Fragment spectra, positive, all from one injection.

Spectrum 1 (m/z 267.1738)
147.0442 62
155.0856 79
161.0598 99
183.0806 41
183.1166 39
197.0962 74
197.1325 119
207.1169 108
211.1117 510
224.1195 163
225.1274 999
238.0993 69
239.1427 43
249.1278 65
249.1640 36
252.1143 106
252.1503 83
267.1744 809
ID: Composition C19H23O+; not identified further. Estimated probability 1.00. Elutes at 1171 s.
Peaks: 155.0856 C12H11+ (loss of C7H12O); 183.0806 C13H11O+ (loss of C6H12); 197.0962 C14H13O+ (loss of C5H10); 197.1325 C15H17+ (loss of C4H6O); 207.1169 C16H15+ (loss of C3H8O); 211.1117 C15H15O+ (loss of C4H8); 224.1195 C16H16O+•; 225.1274 C16H17O+ (loss of C3H6); 239.1427 C17H19O+ (loss of C2H4); 267.1744 C19H23O+ precursor

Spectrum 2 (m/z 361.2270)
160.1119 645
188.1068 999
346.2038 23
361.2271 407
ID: Ion C24H29N2O+, likely [M+H]+ of C24H28N2O; structure open. Estimated probability 0.96. Elutes at 1165 s.
Candidates for C24H28N2O [M+H]+, with the chance of each: CN1C(=CC2C(=O)C(C)(C)c3ccccc3N2C)C(C)(C)c2ccccc21 (0.26); CN1C2=CC3(OC2C(C)(C)c2ccccc21)N(C)c1ccccc1C3(C)C (0.11); CN(C)c1ccc(C=C2CCCC(=Cc3ccc(N(C)C)cc3)C2=O)cc1 (0.05); something else (0.58)
Peaks: 160.1119 C11H14N+; 188.1068 C12H14NO+ (loss of C12H15N); 361.2271 C24H29N2O+ precursor

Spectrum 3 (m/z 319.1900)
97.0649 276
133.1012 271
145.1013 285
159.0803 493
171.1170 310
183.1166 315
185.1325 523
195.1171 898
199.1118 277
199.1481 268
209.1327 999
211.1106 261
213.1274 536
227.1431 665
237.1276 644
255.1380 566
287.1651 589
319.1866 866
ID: Not annotated. Elutes at 1155 s.

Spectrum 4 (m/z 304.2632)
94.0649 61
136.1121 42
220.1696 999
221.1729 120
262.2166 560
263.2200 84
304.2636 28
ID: Ion C20H34NO+, likely [M+H]+ of C20H33NO; structure open. Likely class: Benzene and substituted derivatives. Estimated probability 0.99. Elutes at 1162 s.
Candidates for C20H33NO [M+H]+, with the chance of each: CCCCCCCC(=O)Nc1c(C(C)C)cccc1C(C)C (in silico) (0.16); something else (0.84)
Peaks: 94.0649 C6H8N+; 136.1121 C9H14N+ (loss of C11H20O); 220.1696 C14H22NO+ (loss of C6H12); 262.2166 C17H28NO+ (loss of C3H6); 304.2636 C20H34NO+ precursor

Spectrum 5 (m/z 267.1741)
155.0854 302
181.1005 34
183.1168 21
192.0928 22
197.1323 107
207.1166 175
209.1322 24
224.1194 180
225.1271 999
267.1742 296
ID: Composition C19H23O+; not identified further. Estimated probability 1.00. Elutes at 1162 s.
Peaks: 155.0854 C12H11+ (loss of C7H12O); 197.1323 C15H17+ (loss of C4H6O); 207.1166 C16H15+ (loss of C3H8O); 224.1194 C16H16O+•; 225.1271 C16H17O+ (loss of C3H6); 267.1742 C19H23O+ precursor

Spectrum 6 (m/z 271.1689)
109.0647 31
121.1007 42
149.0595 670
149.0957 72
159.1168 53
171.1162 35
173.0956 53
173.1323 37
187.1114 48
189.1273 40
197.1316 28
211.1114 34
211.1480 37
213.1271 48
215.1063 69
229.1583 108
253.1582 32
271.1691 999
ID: Composition C18H23O2+; not identified further. Estimated probability 0.98. Elutes at 1176 s.
Peaks: 109.0647 C7H9O+ (loss of C11H14O); 121.1007 C9H13+ (loss of C9H10O2); 149.0595 C9H9O2+ (loss of C9H14); 149.0957 C10H13O+ (loss of C8H10O); 159.1168 C12H15+ (loss of C6H8O2); 171.1162 C13H15+ (loss of C5H8O2); 173.0956 C12H13O+ (loss of C6H10O); 173.1323 C13H17+ (loss of C5H6O2); 187.1114 C13H15O+ (loss of C5H8O); 189.1273 C13H17O+ (loss of C5H6O); 197.1316 C15H17+ (loss of C3H6O2); 211.1114 C15H15O+ (loss of C3H8O); 211.1480 C16H19+ (loss of C2H4O2); 213.1271 C15H17O+ (loss of C3H6O); 215.1063 C14H15O2+ (loss of C4H8); 229.1583 C16H21O+ (loss of C2H2O); 253.1582 C18H21O+ (loss of H2O); 271.1691 C18H23O2+ precursor

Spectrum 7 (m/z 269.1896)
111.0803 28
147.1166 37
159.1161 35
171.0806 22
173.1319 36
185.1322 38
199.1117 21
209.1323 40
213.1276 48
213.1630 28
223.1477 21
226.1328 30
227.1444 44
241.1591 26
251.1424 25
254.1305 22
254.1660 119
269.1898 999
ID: Composition C19H25O+; not identified further. Estimated probability 0.99. Elutes at 1169 s.
Peaks: 111.0803 C7H11O+ (loss of C12H14); 147.1166 C11H15+ (loss of C8H10O); 159.1161 C12H15+ (loss of C7H10O); 171.0806 C12H11O+ (loss of C7H14); 173.1319 C13H17+ (loss of C6H8O); 185.1322 C14H17+ (loss of C5H8O); 199.1117 C14H15O+ (loss of C5H10); 209.1323 C16H17+ (loss of C3H8O); 213.1276 C15H17O+ (loss of C4H8); 213.1630 C16H21+ (loss of C3H4O); 223.1477 C17H19+ (loss of C2H6O); 241.1591 C17H21O+ (loss of C2H4); 254.1660 C18H22O+•; 269.1898 C19H25O+ precursor

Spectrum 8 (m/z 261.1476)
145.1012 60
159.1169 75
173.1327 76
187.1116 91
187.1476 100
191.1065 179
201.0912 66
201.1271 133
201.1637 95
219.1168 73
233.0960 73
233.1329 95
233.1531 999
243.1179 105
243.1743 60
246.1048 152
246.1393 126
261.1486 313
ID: Composition C16H21O3+; not identified further. Estimated probability 0.99. Elutes at 1161 s.
Peaks: 145.1012 C11H13+ (loss of C5H8O3); 159.1169 C12H15+ (loss of C4H6O3); 173.1327 C13H17+ (loss of C3H4O3); 187.1116 C13H15O+ (loss of C3H6O2); 187.1476 C14H19+ (loss of C2H2O3); 191.1065 C12H15O2+ (loss of C4H6O); 201.0912 C13H13O2+ (loss of C3H8O); 201.1271 C14H17O+ (loss of C2H4O2); 233.1531 C15H21O2+ (loss of CO); 261.1486 C16H21O3+ precursor

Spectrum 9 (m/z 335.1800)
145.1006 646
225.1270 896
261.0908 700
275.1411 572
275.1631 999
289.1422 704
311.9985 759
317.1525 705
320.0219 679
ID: Unassigned. Elutes at 1150 s.

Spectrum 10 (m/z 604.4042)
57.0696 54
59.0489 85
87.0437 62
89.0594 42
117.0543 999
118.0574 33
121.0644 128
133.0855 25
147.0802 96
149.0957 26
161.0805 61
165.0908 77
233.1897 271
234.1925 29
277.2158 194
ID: Ion C31H58NO10+, likely [M+NH4]+ of C31H54O10; structure open. Likely class: Benzene and substituted derivatives. Estimated probability 1.00. Elutes at 1176 s.
Candidates for C31H54O10 [M+NH4]+, with the chance of each: COC(=O)COCCOCCOCCOCCOCCOCCOCCOc1ccc(C(C)(C)CC(C)(C)C)cc1 (in silico) (0.17); CCCCCCCCc1ccc(OCCOCCOCCOCCOCCOCCOCCOCC(=O)OC)cc1 (0.10); something else (0.73)
Peaks: 57.0696 C4H9+; 59.0489 C3H7O+; 87.0437 C4H7O2+; 89.0594 C4H9O2+; 117.0543 C5H9O3+; 121.0644 C8H9O+; 147.0802 C10H11O+; 161.0805 C7H13O4+; 165.0908 C10H13O2+; 233.1897 C16H25O+; 277.2158 C18H29O2+

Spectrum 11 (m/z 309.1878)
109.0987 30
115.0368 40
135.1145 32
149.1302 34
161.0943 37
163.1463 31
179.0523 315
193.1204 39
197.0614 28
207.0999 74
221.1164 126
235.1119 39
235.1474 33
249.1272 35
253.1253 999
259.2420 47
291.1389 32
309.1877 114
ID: Not annotated. Elutes at 1149 s.

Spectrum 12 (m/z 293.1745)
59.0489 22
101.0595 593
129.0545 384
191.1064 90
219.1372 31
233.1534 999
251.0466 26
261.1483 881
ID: Ion C17H25O4+, likely [M+H]+ of C17H24O4; structure open. Estimated probability 0.99. Elutes at 1158 s.
Candidates for C17H24O4 [M+H]+, with the chance of each: COC(=O)CCCC(=O)c1cc(C(C)C)c(OC)cc1C (0.11); methyl 5-(4-ethoxy-2,3,6-trimethylphenyl)-5-oxopentanoate, CCOc1cc(C)c(C(=O)CCCC(=O)OC)c(C)c1C (0.06); something else (0.83)
Peaks: 101.0595 C5H9O2+ (loss of C12H16O2); 129.0545 C6H9O3+ (loss of C11H16O); 191.1064 C12H15O2+ (loss of C5H10O2); 233.1534 C15H21O2+ (loss of C2H4O2); 261.1483 C16H21O3+ (loss of CH4O)

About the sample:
Source given for the study: environmental samples
MS platform: Q Exactive
Preparation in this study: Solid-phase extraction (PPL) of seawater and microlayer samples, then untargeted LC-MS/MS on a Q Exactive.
Material: dissolved organic matter
Setting: seaspray mesocosm
Extract: solid-phase extraction (PPL)
Study: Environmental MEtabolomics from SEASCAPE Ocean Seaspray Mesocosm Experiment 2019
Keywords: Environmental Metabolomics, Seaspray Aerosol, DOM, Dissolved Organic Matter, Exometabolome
